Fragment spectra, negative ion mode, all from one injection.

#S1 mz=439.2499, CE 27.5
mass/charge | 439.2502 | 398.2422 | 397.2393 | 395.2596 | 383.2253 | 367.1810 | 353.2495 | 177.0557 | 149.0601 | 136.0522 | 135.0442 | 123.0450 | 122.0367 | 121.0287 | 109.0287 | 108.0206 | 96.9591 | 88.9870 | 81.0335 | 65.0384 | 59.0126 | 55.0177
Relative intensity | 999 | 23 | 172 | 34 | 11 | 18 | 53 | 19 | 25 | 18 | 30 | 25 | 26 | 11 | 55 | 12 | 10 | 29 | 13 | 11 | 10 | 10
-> The ion is C27H35O5-. Estimated probability 0.92.

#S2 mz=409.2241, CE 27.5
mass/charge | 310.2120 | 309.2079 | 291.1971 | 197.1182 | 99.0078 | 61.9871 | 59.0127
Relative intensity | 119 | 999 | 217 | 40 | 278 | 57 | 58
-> The ion is C22H33O7-. Estimated probability 0.99.

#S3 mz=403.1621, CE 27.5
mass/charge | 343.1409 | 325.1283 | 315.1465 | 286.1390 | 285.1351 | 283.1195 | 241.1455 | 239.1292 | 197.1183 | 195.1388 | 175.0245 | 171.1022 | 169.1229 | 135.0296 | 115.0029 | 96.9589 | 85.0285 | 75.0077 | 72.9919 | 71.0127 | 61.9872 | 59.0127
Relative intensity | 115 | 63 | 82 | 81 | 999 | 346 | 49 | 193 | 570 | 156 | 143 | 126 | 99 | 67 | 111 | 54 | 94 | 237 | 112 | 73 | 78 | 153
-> The ion is C18H27O10-. Estimated probability 0.99.

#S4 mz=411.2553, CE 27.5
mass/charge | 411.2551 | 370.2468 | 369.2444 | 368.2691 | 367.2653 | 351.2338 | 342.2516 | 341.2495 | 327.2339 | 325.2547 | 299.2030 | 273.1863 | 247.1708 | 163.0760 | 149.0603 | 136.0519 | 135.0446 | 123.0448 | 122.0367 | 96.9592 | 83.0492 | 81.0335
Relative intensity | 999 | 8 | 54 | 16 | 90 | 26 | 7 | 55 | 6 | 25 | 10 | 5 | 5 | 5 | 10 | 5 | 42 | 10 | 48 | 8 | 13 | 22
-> Tentative composition C26H35O4-. Estimated probability 0.75.

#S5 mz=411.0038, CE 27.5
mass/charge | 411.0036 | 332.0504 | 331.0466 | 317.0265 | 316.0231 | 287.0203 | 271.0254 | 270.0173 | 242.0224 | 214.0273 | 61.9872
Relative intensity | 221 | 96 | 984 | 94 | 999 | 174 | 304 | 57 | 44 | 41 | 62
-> C16H11O11S-; most likely C16H12O11S as [M-H]-. No structure assigned. Class: Flavonoids. Estimated probability 0.98.
Possible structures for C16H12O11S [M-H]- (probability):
COc1c(O)cc(-c2oc3cc(O)cc(O)c3c(=O)c2OS(=O)(=O)O)cc1O (in silico), p=0.09
COc1cc(-c2oc3cc(O)cc(O)c3c(=O)c2OS(=O)(=O)O)cc(O)c1O (in silico), p=0.03
not listed, p=0.88

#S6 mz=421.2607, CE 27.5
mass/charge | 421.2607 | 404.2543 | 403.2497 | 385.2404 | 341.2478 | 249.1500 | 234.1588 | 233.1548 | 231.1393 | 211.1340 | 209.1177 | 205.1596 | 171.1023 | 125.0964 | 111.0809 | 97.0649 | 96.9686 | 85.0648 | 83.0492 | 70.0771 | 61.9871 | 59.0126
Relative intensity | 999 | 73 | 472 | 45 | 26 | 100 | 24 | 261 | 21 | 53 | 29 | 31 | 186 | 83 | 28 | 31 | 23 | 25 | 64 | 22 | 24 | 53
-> Peaks explained: 403.2497 C24H35O5-, 233.1548 C15H21O2-. The ion is C24H37O6-. Estimated probability 1.00.

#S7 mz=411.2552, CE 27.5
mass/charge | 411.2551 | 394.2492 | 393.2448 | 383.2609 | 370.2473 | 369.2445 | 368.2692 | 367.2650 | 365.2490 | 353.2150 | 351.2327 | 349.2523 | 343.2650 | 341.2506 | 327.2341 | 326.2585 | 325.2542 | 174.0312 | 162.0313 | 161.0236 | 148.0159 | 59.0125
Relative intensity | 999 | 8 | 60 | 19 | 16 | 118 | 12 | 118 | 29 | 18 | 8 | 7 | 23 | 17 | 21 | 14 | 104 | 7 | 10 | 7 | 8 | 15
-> Fragment formulas: 369.2445 C24H33O3-, 367.2650 C25H35O2-, 325.2542 C23H33O-. The ion is C26H35O4-. Estimated probability 0.98.

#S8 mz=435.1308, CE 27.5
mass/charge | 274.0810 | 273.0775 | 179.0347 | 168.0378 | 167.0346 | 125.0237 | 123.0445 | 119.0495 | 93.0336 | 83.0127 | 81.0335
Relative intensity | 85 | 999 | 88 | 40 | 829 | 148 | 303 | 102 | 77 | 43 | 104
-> Neutral formula C21H24O10 ([M-H]-); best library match Phloridzin, SMILES O=C(CCc1ccc(O)cc1)c1c(O)cc(O)cc1OC1OC(CO)C(O)C(O)C1O. Isomers are not excluded. Belongs to Flavonoids.

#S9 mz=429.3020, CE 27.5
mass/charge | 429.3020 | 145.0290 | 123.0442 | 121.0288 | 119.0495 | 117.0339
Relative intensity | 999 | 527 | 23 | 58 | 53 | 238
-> Fragments: 145.0290 C9H5O2-, 121.0288 C7H5O2-, 117.0339 C8H5O-. C27H41O4-; most likely C27H42O4 as [M-H]-. No structure assigned. Class: Cinnamic acids and derivatives. Estimated probability 0.94.

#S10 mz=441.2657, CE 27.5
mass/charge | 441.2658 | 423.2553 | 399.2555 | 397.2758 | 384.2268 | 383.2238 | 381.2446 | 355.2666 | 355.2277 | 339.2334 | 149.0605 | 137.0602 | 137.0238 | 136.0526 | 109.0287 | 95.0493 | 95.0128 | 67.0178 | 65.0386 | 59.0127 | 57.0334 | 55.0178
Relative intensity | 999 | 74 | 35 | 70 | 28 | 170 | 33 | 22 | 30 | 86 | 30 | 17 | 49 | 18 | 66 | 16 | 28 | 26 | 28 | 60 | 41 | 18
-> The ion is C27H37O5-. Estimated probability 0.98.

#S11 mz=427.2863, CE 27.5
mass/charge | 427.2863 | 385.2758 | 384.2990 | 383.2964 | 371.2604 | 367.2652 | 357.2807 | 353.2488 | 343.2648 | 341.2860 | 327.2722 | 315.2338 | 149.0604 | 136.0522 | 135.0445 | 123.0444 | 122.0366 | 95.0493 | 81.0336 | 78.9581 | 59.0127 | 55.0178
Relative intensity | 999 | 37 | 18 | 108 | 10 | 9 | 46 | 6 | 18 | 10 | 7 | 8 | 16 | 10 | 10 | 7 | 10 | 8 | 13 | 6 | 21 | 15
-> The ion is C27H39O4-. Class: Phenols. Estimated probability 1.00.

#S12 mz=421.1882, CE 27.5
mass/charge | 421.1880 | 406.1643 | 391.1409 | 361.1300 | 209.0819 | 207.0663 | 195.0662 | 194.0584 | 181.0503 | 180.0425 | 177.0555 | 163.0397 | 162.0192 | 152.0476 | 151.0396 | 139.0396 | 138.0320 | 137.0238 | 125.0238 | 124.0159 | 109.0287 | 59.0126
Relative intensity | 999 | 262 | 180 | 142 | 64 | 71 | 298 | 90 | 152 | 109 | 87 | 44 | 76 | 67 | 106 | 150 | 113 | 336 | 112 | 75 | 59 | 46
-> C22H29O8-; most likely C22H30O8 as [M-H]-. No structure assigned. Class: Dibenzylbutane lignans. Estimated probability 0.98.
Possible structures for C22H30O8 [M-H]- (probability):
5,5'-Dimethoxysecoisolariciresinol, COc1cc(CC(CO)C(CO)Cc2cc(OC)c(O)c(OC)c2)cc(OC)c1O, p=0.20
COCC(Cc1cc(OC)c(O)c(OC)c1)C(CO)Cc1cc(O)c(O)c(OC)c1 (in silico), p=0.03
not listed, p=0.77

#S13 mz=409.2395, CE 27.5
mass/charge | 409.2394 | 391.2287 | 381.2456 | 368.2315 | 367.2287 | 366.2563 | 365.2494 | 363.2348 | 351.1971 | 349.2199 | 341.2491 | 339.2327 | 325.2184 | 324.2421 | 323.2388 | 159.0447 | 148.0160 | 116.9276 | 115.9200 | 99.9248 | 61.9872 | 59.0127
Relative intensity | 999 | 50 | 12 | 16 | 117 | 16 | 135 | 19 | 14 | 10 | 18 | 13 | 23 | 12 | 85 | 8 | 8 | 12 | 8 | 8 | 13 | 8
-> The ion is C26H33O4-. Estimated probability 1.00.

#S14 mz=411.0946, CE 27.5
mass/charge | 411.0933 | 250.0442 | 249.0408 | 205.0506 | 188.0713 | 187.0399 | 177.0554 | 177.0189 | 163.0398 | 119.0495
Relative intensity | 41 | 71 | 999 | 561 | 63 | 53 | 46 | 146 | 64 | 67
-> C18H19O11-; most likely C18H20O11 as [M-H]-. No structure assigned. Estimated probability 0.99.

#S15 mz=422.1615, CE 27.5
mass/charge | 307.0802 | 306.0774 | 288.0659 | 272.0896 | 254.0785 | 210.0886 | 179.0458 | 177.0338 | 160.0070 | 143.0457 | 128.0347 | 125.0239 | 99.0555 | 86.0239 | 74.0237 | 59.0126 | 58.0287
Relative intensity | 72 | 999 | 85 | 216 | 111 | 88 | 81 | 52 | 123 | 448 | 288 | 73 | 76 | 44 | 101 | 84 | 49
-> C16H28N3O8S-; most likely C16H29N3O8S as [M-H]-. No structure assigned. Estimated probability 0.90.

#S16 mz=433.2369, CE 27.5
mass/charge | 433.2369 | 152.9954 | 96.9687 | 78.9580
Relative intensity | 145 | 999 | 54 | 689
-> C21H38O7P-; most likely C21H39O7P as [M-H]-. No structure assigned. Class: Glycerophospholipids. Estimated probability 1.00.

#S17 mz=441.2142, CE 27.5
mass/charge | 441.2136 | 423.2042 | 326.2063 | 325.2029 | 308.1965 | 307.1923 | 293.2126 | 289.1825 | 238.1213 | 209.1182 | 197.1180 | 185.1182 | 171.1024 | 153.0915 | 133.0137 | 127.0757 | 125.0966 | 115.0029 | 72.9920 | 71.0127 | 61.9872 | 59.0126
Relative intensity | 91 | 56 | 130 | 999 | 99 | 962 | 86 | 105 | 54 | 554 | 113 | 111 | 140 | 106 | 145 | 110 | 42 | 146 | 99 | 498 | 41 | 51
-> C22H33O9-; most likely C22H34O9 as [M-H]-. No structure assigned. Estimated probability 0.96.

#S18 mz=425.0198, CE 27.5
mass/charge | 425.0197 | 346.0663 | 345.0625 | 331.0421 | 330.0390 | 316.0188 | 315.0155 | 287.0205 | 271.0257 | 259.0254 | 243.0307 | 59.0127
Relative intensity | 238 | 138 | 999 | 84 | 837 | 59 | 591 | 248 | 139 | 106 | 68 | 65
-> Fragment formulas: 345.0625 C17H13O8-, 259.0254 C13H7O6-, 243.0307 C13H7O5-. C17H13O11S-; most likely C17H14O11S as [M-H]-. No structure assigned. Class: Flavonoids. Estimated probability 0.95.

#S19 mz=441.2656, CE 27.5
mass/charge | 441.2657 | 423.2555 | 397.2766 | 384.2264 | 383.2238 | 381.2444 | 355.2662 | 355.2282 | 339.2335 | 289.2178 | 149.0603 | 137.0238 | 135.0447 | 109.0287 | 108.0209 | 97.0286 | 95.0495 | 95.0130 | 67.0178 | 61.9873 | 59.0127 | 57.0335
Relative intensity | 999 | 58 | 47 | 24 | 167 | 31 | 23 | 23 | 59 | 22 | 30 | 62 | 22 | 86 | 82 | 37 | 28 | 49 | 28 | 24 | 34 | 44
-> The ion is C27H37O5-. Estimated probability 0.98.

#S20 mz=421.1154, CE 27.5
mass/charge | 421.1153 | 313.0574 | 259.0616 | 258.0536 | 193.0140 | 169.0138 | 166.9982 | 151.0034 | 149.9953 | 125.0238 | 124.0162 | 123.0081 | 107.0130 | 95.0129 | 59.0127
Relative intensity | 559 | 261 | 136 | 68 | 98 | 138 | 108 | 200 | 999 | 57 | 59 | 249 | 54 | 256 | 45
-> C20H21O10-; most likely C20H22O10 as [M-H]-. No structure assigned. Estimated probability 0.93.

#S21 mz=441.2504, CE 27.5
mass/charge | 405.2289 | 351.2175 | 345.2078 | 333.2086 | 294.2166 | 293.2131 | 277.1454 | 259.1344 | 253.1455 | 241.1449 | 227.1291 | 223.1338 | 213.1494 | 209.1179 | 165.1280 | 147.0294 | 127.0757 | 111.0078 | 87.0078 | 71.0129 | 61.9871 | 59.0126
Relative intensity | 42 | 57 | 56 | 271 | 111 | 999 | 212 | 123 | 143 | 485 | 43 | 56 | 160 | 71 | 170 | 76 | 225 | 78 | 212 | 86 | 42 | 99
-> C23H37O8-; most likely C23H38O8 as [M-H]-. No structure assigned. Estimated probability 0.96.

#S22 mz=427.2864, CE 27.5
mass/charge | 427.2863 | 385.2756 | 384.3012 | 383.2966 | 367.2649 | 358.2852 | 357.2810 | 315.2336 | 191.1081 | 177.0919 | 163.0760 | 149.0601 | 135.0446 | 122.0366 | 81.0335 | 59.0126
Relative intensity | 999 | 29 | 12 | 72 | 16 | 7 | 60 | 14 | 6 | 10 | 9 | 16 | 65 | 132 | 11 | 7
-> Fragments: 385.2756 C25H37O3-, 383.2966 C26H39O2-, 367.2649 C25H35O2-, 357.2810 C24H37O2-, 315.2336 C21H31O2-, 135.0446 C8H7O2-. The ion is C27H39O4-. Estimated probability 1.00.

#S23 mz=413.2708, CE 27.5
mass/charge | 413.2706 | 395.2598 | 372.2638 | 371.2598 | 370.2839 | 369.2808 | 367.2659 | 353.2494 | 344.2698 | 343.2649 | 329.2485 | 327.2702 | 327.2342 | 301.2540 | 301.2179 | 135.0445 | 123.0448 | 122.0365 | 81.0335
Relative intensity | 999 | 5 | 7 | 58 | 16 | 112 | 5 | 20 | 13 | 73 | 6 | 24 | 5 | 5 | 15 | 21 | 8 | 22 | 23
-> The ion is C26H37O4-. Class: Phenols. Estimated probability 1.00.

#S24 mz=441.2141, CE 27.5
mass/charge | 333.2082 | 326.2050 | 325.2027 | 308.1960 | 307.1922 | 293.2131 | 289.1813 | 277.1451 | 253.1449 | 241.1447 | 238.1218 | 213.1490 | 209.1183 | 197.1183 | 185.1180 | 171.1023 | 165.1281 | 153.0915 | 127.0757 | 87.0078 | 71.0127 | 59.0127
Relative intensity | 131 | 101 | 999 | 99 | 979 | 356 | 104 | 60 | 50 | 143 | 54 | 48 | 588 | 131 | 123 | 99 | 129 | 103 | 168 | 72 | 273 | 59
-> C22H33O9-; most likely C22H34O9 as [M-H]-. No structure assigned. Estimated probability 0.93.

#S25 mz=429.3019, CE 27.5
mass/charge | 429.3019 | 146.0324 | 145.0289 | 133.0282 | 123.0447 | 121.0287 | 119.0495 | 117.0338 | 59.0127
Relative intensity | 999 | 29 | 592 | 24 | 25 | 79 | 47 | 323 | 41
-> Fragments: 145.0289 C9H5O2-, 123.0447 C7H7O2-. C27H41O4-; most likely C27H42O4 as [M-H]-. No structure assigned. Class: Cinnamic acids and derivatives. Estimated probability 0.94.

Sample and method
Source given for the study: Macadamia ternifolia
MS platform: Q Exactive
Dataset: Reference metabolome of Macadamia ternifolia, several tissues, redundant spectra removed
